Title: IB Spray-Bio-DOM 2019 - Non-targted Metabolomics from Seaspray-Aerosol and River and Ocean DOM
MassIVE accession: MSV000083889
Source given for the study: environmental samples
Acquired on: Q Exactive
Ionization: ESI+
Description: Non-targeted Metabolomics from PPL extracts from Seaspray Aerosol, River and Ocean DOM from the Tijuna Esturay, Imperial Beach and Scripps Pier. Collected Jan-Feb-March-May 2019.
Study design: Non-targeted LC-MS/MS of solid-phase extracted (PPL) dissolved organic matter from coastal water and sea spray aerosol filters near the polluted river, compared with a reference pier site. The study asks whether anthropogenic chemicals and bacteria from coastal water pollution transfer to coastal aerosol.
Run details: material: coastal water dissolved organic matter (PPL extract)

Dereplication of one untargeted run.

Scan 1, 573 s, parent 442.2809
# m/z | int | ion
113.0600 | 100 | C6H9O2+
149.0965 | 6 | C10H13O+
165.1279 | 9 | C11H17O+
193.1227 | 7 | C12H17O2+
221.1178 | 15 | C13H17O3+
239.1284 | 14 | C13H19O4+
249.1856 | 29 | C16H25O2+
267.1961 | 32 | C16H27O3+
277.1806 | 41 | C17H25O3+
295.1911 | 40 | C17H27O4+
Result: Ion C23H40NO7+, likely [M+NH4]+ of C23H36O7; structure open. Estimated probability 0.99.

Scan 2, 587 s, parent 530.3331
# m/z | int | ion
95.0857 | 53 | C7H11+
105.0701 | 58 | C8H9+
119.0857 | 58 | C9H11+
121.1014 | 59 | C9H13+
133.1014 | 63 | C10H13+
147.1170 | 59 | C11H15+
161.1328 | 100 | C12H17+
175.1484 | 70 | C13H19+
241.1956 | 97 | C18H25+
259.2061 | 98 | C18H27O+
Result: Ion C27H48NO9+, likely [M+NH4]+ of C27H44O9; structure open. Estimated probability 0.97.

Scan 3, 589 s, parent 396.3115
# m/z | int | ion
81.0702 | 4 | C6H9+
95.0857 | 4 | C7H11+
107.0858 | 3 | 
109.1014 | 3 | C8H13+
298.2023 | 3 | C16H28NO4+ (C7H14 lost)
318.2796 | 23 | C21H36NO+ (C2H6O3 lost)
336.2900 | 7 | C21H38NO2+ (C2H4O2 lost)
360.2912 | 13 | C23H38NO2+ (2 H2O lost)
378.3011 | 65 | C23H40NO3+ (H2O lost)
396.3120 | 100 | precursor
Result: Ion formula C23H42NO4+; adduct and structure open. Estimated probability 1.00.

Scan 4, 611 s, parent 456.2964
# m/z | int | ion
113.0599 | 100 | C6H9O2+
115.0391 | 8 | C5H7O3+
175.1120 | 5 | C12H15O+
235.1333 | 6 | C14H19O3+
249.1853 | 9 | C16H25O2+
253.1438 | 12 | C14H21O4+
263.2010 | 8 | C17H27O2+
281.2116 | 37 | C17H29O3+
291.1958 | 6 | C18H27O3+
309.2065 | 32 | C18H29O4+
Result: Ion formula C24H42NO7+; adduct and structure open. Estimated probability 0.99.

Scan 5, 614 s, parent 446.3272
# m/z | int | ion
98.0966 | 100 | C6H12N+
210.1493 | 26 | C12H20NO2+
228.1599 | 16 | C12H22NO3+
236.1505 | 3 | 
410.3065 | 9 | C27H40NO2+ (2 H2O lost)
428.3168 | 35 | C27H42NO3+ (H2O lost)
446.3272 | 64 | precursor
Result: Ion formula C27H44NO4+; adduct and structure open. Likely class: Steroids and steroid derivatives. Estimated probability 1.00.

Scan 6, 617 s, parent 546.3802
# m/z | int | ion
79.0546 | 2 | C6H7+
91.0544 | 3 | C7H7+
93.0701 | 2 | C7H9+
100.1122 | 8 | C6H14N+
104.1071 | 18 | 
132.1021 | 5 | C6H14NO2+
144.1021 | 6 | C7H14NO2+
162.1127 | 4 | C7H16NO3+
236.1496 | 15 | C10H22NO5+
546.3779 | 100 | precursor
Result: [M+H]+ of LDGTS 22:6, C32H51NO6 (rule-based lipid annotation).

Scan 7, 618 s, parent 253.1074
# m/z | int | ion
95.0856 | 5 | C7H11+
133.1013 | 6 | C10H13+
143.0857 | 5 | C11H11+
151.0392 | 30 | C8H7O3+
161.0963 | 11 | C11H13O+ (C2H4O4 lost)
179.1068 | 25 | C11H15O2+ (C2H2O3 lost)
189.0912 | 11 | C12H13O2+ (CH2O2 + H2O lost)
193.1225 | 8 | 
207.1018 | 100 | C12H15O3+ (CH2O2 lost)
221.1176 | 13 | 
Result: Ion formula C13H17O5+; adduct and structure open. Estimated probability 1.00.

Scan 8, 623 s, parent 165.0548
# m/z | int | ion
91.0543 | 3 | C7H7+ (C2H2O3 lost)
95.0493 | 6 | C6H7O+ (C3H2O2 lost)
95.0857 | 4 | 
109.1014 | 5 | 
123.0442 | 24 | C7H7O2+ (C2H2O lost)
124.0870 | 5 | 
137.0600 | 12 | C8H9O2+ (CO lost)
147.0445 | 3 | C9H7O2+ (H2O lost)
148.0871 | 3 | 
165.0549 | 100 | precursor
Result: Ion formula C9H9O3+; adduct and structure open. Estimated probability 1.00.

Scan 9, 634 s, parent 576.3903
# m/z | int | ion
79.0545 | 4 | C6H7+
81.0701 | 3 | C6H9+
91.0544 | 5 | C7H7+
93.0700 | 4 | C7H9+
95.0857 | 2 | C7H11+
104.1071 | 16 | C5H14NO+
105.0700 | 3 | C8H9+
132.1021 | 3 | C6H14NO2+
192.1233 | 10 | C8H18NO4+
576.3902 | 100 | precursor
Result: Ion formula C33H54NO7+; adduct and structure open. Estimated probability 0.99.

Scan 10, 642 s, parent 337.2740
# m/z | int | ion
81.0702 | 38 | C6H9+
83.0858 | 33 | C6H11+
95.0858 | 70 | C7H11+
107.0857 | 34 | C8H11+
109.1015 | 100 | C8H13+
121.1015 | 43 | C9H13+
123.1170 | 44 | C9H15+
135.1172 | 37 | C10H15+
151.0968 | 36 | 
337.2749 | 82 | precursor
Result: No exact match. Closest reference: FA 20:2 ([M+H]+ 309.2788), shifted by +27.9949 (+CO). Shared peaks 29, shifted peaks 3. So [M+H]+ of C21H36O3. The scaffold is a hypothesis.

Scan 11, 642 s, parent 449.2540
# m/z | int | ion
83.0858 | 7 | C6H11+
93.0701 | 6 | C7H9+
97.0650 | 5 | C6H9O+
111.0807 | 65 | C7H11O+
139.0756 | 49 | C8H11O2+
181.0498 | 9 | C9H9O4+
191.1069 | 5 | C12H15O2+
209.1176 | 42 | C12H17O3+
237.1126 | 100 | C13H17O4+
293.1753 | 35 | C17H25O4+
Result: Ion formula C25H37O7+; adduct and structure open. Estimated probability 0.97.

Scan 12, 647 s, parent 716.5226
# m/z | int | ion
81.0702 | 21 | C6H9+
83.0858 | 13 | C6H11+
95.0857 | 23 | C7H11+
97.1014 | 13 | C7H13+
109.1015 | 12 | C8H13+
121.1014 | 14 | C9H13+
135.1170 | 11 | C10H15+
184.0737 | 11 | C5H15NO4P+
547.4730 | 17 | C35H63O4+
575.5043 | 100 | C37H67O4+
Result: Ion formula C39H75NO8P+; adduct and structure open. Likely class: Glycerophospholipids. Estimated probability 1.00.

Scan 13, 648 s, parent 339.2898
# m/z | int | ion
81.0702 | 32 | C6H9+
83.0858 | 27 | C6H11+
95.0857 | 57 | C7H11+
97.1015 | 26 | C7H13+
109.1014 | 100 | C8H13+
121.1014 | 30 | C9H13+
123.1171 | 48 | C9H15+
149.1328 | 32 | C11H17+
151.1484 | 41 | C11H19+
321.2792 | 83 | C21H37O2+ (H2O lost)
Result: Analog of FA 18:2; mass difference +58.0419, +C3H6O. 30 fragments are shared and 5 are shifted. That gives C21H38O3 ([M+H]+). The link is tentative.

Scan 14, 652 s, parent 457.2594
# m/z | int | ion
125.0235 | 13 | C6H5O3+
167.1431 | 8 | C11H19O+
181.0863 | 37 | C10H13O3+
237.1486 | 11 | C14H21O3+
247.1328 | 12 | C15H19O3+
397.2379 | 15 | C25H33O4+ (C2H4O2 lost)
399.3088 | 8 | 
401.2346 | 22 | 
439.2480 | 36 | C27H35O5+ (H2O lost)
457.2583 | 100 | precursor
Result: Ion formula C27H37O6+; adduct and structure open. Estimated probability 0.97.

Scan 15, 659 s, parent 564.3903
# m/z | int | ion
89.0600 | 18 | 
119.0857 | 12 | C9H11+
130.0501 | 10 | C5H8NO3+
133.0864 | 13 | 
133.1015 | 9 | C10H13+
135.1169 | 10 | C10H15+
179.1070 | 98 | C11H15O2+
235.1699 | 100 | C15H23O2+
237.1127 | 11 | C13H17O4+
293.1763 | 9 | 
Result: Ion formula probably C32H54NO7+. Estimated probability 0.81.

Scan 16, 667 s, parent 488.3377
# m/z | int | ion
109.1012 | 10 | C8H13+
229.1229 | 37 | C15H17O2+
273.2218 | 16 | C19H29O+
343.2277 | 100 | C22H31O3+
369.2427 | 12 | C24H33O3+
371.2228 | 63 | C23H31O4+
397.3106 | 19 | C27H41O2+ (C2H5NO3 lost)
425.3055 | 29 | C28H41O3+ (CH5NO2 lost)
443.3179 | 15 | 
471.3118 | 13 | C29H43O5+ (NH3 lost)
Result: Ion formula C29H46NO5+; adduct and structure open. Estimated probability 0.99.

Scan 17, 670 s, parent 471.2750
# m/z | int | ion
397.2382 | 15 | C25H33O4+ (C3H6O2 lost)
439.2488 | 55 | C27H35O5+ (CH4O lost)
471.2750 | 100 | precursor
Result: Ion formula probably C28H39O6+. Estimated probability 0.59.

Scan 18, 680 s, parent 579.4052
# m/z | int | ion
81.0702 | 89 | C6H9+
93.0701 | 100 | C7H9+
95.0858 | 80 | C7H11+
105.0701 | 69 | C8H9+
119.0858 | 72 | C9H11+
133.1013 | 87 | C10H13+
145.1016 | 68 | C11H13+
213.1641 | 74 | C16H21+
305.2123 | 86 | C19H29O3+
579.4078 | 95 | precursor
Result: Level 4: C37H54O5 | [M+H]+.

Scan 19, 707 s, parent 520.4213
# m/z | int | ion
81.0702 | 6 | C6H9+
85.1015 | 3 | 
89.0599 | 6 | 
95.0857 | 12 | C7H11+
109.1014 | 33 | C8H13+
133.0862 | 4 | 
173.1176 | 10 | C9H17O3+
211.2066 | 5 | C14H27O+
439.3427 | 100 | C26H47O5+ (C2H11NO2 lost)
456.3687 | 4 | C26H50NO5+ (C2H8O2 lost)
Result: Ion C28H58NO7+, likely [M+NH4]+ of C28H54O7; structure open. Likely class: Glycerolipids. Estimated probability 0.97.

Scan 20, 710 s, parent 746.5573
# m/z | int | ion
86.0966 | 4 | C5H12N+
104.1072 | 100 | C5H14NO+
132.1021 | 23 | C6H14NO2+
327.0789 | 5 | 
705.5022 | 6 | 
746.5579 | 83 | precursor
Result: Ion C44H76NO8+, likely [M+H]+ of C44H75NO8; structure open. Likely class: Glycerolipids. Estimated probability 0.99.

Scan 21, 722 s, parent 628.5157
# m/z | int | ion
83.0859 | 23 | C6H11+
100.1125 | 15 | C6H14N+
118.1229 | 56 | C6H16NO+
153.1278 | 13 | C10H17O+
236.1497 | 24 | C10H22NO5+
252.2328 | 26 | C16H30NO+
270.2433 | 100 | C16H32NO2+
288.2536 | 12 | C16H34NO3+
446.3504 | 15 | 
628.5203 | 63 | precursor
Result: [M+H]+ of DGTS 26:0, C36H69NO7 (rule-based lipid annotation). Sum composition; the individual chains are not resolved.
